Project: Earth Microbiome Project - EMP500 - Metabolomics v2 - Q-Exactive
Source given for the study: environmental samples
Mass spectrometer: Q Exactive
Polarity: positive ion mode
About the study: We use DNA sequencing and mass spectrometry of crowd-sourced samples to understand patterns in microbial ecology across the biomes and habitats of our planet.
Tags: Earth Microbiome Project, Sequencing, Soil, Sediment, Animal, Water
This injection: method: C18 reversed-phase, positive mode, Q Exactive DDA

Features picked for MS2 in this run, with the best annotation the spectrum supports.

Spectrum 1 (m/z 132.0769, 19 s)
132.0768  53 C4H10N3O2+ precursor; 122.0193  7; 118.0349  3; 117.9905  2; 100.0244  10; 99.0033  3; 90.9033  6; 90.0551  100 C3H8NO2+
87.0554  3; 87.0264  8; 86.0966  77; 86.0603  5; 73.0287  2; 72.9375  3; 69.0702  6; 61.0111  4
60.0812  3; 59.0734  10; 58.0656  12 C3H8N+
-> Creatine, CN(CC(=O)O)C(=N)N; C4H9N3O2, [M+H]+. No standard was run. Class: Carboxylic acids and derivatives. (p = 0.92).
Structure candidates for C4H9N3O2 [M+H]+, most likely first: Creatine, CN(CC(=O)O)C(=N)N 92% | other 8%

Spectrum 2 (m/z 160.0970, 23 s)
160.0971  100 C7H14NO3+ precursor; 142.0864  15 C7H12NO2+; 133.0349  5; 131.9742  13; 125.0602  11 C7H9O2+; 116.0472  44; 114.1284  4; 114.0551  4 C5H8NO2+
113.9638  20; 101.0600  15 C5H9O2+; 98.0601  5 C5H8NO+; 90.9475  3; 88.0759  3 C4H10NO+; 86.0966  27 C5H12N+; 83.0494  3 C5H7O+; 72.9374  4
72.0812  4 C4H10N+; 68.8947  2; 68.0494  2 C4H6N+; 60.0813  6 C3H10N+; 58.0657  4 C3H8N+; 55.0548  4 C4H7+
-> The ion is C7H14NO3+. (p = 0.98)

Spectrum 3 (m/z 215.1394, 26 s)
215.1394  32 C10H19N2O3+ precursor; 210.0379  4; 204.9326  4; 194.9491  5; 176.9384  12; 158.9279  5; 116.0706  100 C5H10NO2+; 84.9599  13
72.0811  54 C4H10N+; 70.0655  82 C4H8N+
-> Ion C10H19N2O3+, likely [M+H]+ of C10H18N2O3; structure open. Class: Carboxylic acids and derivatives. (p = 1.00).
Structure candidates for C10H18N2O3 [M+H]+, most likely first: Valylproline, CC(C)C(N)C(=O)N1CCCC1C(=O)O 13% | 1-[(2S)-2-aminopentanoyl]pyrrolidine-2-carboxylic acid, CCCC(N)C(=O)N1CCCC1C(=O)O (in silico) 5% | other 82%

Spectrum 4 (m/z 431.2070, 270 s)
392.6771  7; 289.0533  7; 191.2115  7; 169.1959  7 C12H25+; 158.9645  6; 135.0805  39 C9H11O+; 133.0652  9 C9H9O+; 130.0036  7
119.0856  100 C9H11+; 107.0854  22 C8H11+; 90.9768  10
-> The ion is C24H31O7+. (p = 0.98)

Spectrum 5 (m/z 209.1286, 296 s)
150.0661  5; 124.0758  100 C7H10NO+; 98.0600  14 C5H8NO+; 96.0806  8 C6H10N+; 84.9599  3
-> The ion is C11H17N2O2+. (p = 0.98)

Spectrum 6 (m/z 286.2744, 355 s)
286.2745  100 C17H36NO2+ precursor; 268.2637  28 C17H34NO+; 256.2634  45 C16H34NO+; 250.2542  4; 240.2690  9 C16H34N+; 226.2528  5 C15H32N+; 205.2528  2; 150.8835  2
109.1013  4 C8H13+; 97.1019  2 C7H13+; 95.0856  8 C7H11+; 86.0602  3 C4H8NO+; 83.0858  4 C6H11+; 81.0701  6 C6H9+; 71.0857  4 C5H11+; 69.0702  6 C5H9+
60.0448  11 C2H6NO+; 57.0704  4 C4H9+; 56.0500  8 C3H6N+; 55.0548  4 C4H7+; 52.9701  2
-> The ion is C17H36NO2+. Class: Organooxygen compounds. (p = 1.00)

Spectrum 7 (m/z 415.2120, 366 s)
263.2368  9; 245.2265  8; 175.1485  3; 161.1324  3; 149.1327  3; 147.1170  4; 135.1168  3; 133.1012  6 C10H13+
123.1169  7 C9H15+; 121.1014  6 C9H13+; 119.0856  100 C9H11+; 117.0548  6 C5H9O3+; 109.1010  12 C8H13+; 107.0856  5 C8H11+; 97.1013  6 C7H13+; 95.0856  19 C7H11+
93.0701  5 C7H9+; 83.0857  8 C6H11+; 81.0701  16 C6H9+; 69.0703  7 C5H9+; 67.0546  9 C5H7+; 57.0704  5 C4H9+
-> Best ion formula, uncertain: C24H31O6+. (p = 0.86)

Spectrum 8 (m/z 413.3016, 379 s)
395.2897  7 C22H39N2O4+; 345.3451  4; 311.8908  5; 145.0608  100 C5H9N2O3+; 133.0649  13 C9H9O+; 116.0340  20 C4H6NO3+; 64.9170  3
-> Best ion formula, uncertain: C22H41N2O5+. Class: Carboxylic acids and derivatives. (p = 0.79)

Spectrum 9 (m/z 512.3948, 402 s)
512.3945  30 C29H54NO6+ precursor; 449.1219  3; 338.3051  6 C21H40NO2+; 312.2899  100 C19H38NO2+; 272.2583  4 C16H34NO2+; 255.2323  53 C16H31O2+; 123.1168  38 C9H15+; 102.0915  24 C5H12NO+
95.0852  3; 84.0811  4 C5H10N+; 81.0702  14 C6H9+; 69.0545  2; 57.0706  3
-> Best ion formula, uncertain: C29H54NO6+. (p = 0.77)

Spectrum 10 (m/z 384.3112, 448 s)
317.2057  10; 161.1827  6; 125.0591  5; 120.0656  100 C4H10NO3+; 102.0549  47 C4H8NO2+; 100.8566  6; 95.0856  7 C7H11+; 74.0604  42 C3H8NO+
56.0500  9 C3H6N+
-> FA 18:1 amide of threonine, C22H41NO4, [M+H]+ (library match). Class: N-acyl amide.

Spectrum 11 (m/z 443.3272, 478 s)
397.3199  5; 211.8134  3; 205.0972  33 C11H13N2O2+; 188.0707  100 C11H10NO2+; 159.0916  38 C10H11N2+; 146.0600  13 C9H8NO+; 132.0806  5 C9H10N+; 130.0655  6 C9H8N+
123.8989  3; 121.1012  3; 109.1015  5 C8H13+; 81.0699  3 C6H9+; 69.0704  3
-> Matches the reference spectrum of C16:0 N-Acyl Tryptophan. Formula C27H42N2O3, ion [M+H]+, structure CCCCCCCCCCCCCCCC(=O)NC(Cc1c[nH]c2ccccc12)C(=O)O. Chain isomers are possible.

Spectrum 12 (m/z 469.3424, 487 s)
369.3550  24; 368.3516  8; 312.2981  17; 311.2919  6; 205.0974  20 C11H13N2O2+; 188.0706  100 C11H10NO2+; 159.0920  36 C10H11N2+; 146.0601  18 C9H8NO+
102.0910  6 C5H12NO+; 85.0650  7 C5H9O+; 81.0700  6 C6H9+; 77.8961  4; 62.0605  10 C2H8NO+
-> Level 3: related to FA 16:1 amide of tryptophan, with +C2H4 (+28.0313 Da). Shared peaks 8, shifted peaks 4. Ion C29H45N2O3+, neutral C29H44N2O3. Probably C2H4 more (chain two carbons longer, or two methyls); the site is not known. The link is tentative.

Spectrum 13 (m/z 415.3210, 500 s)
415.3200  13 C27H43O3+ precursor; 271.2058  80 C19H27O+; 253.1951  47 C19H25+; 213.1634  3; 211.1477  3 C16H19+; 197.1322  5 C15H17+; 175.1113  5 C12H15O+; 171.1168  7 C13H15+
159.1169  10 C12H15+; 157.1017  20 C12H13+; 147.1168  10 C11H15+; 145.1011  6 C11H13+; 133.1013  11 C10H13+; 131.0850  5 C10H11+; 121.1014  13 C9H13+; 119.0856  100 C9H11+
109.1013  9 C8H13+; 107.0856  6 C8H11+; 100.9066  3; 97.0648  5 C6H9O+; 73.0651  3; 69.0702  18 C5H9+
-> Tentative: diosgenin (C27H42O3, [M+H]+), CC1CCC2(OC1)OC1CC3C4CC=C5CC(O)CCC5(C)C4CCC3(C)C1C2C, or a close isomer. Belongs to Lipids and lipid-like molecules / Prenol lipids.

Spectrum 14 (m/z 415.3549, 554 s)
415.3549  35 C26H48NaO2+ precursor; 207.2650  6; 186.8876  5; 119.0856  100 C9H11+; 104.9922  57; 61.9837  5
-> The ion is C26H48NaO2+. This ion alone may not settle the call. (p = 0.95)

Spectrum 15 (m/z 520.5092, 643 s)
290.0775  5; 282.2777  12; 264.2688  100 C18H34N+; 253.9585  5; 252.2696  11 C17H34N+; 88.0959  5; 52.9830  4
-> Head-group and chain ions give ceramide: Cer 18:1;O2/16:0, C34H67NO3, [M+H-H2O]+.
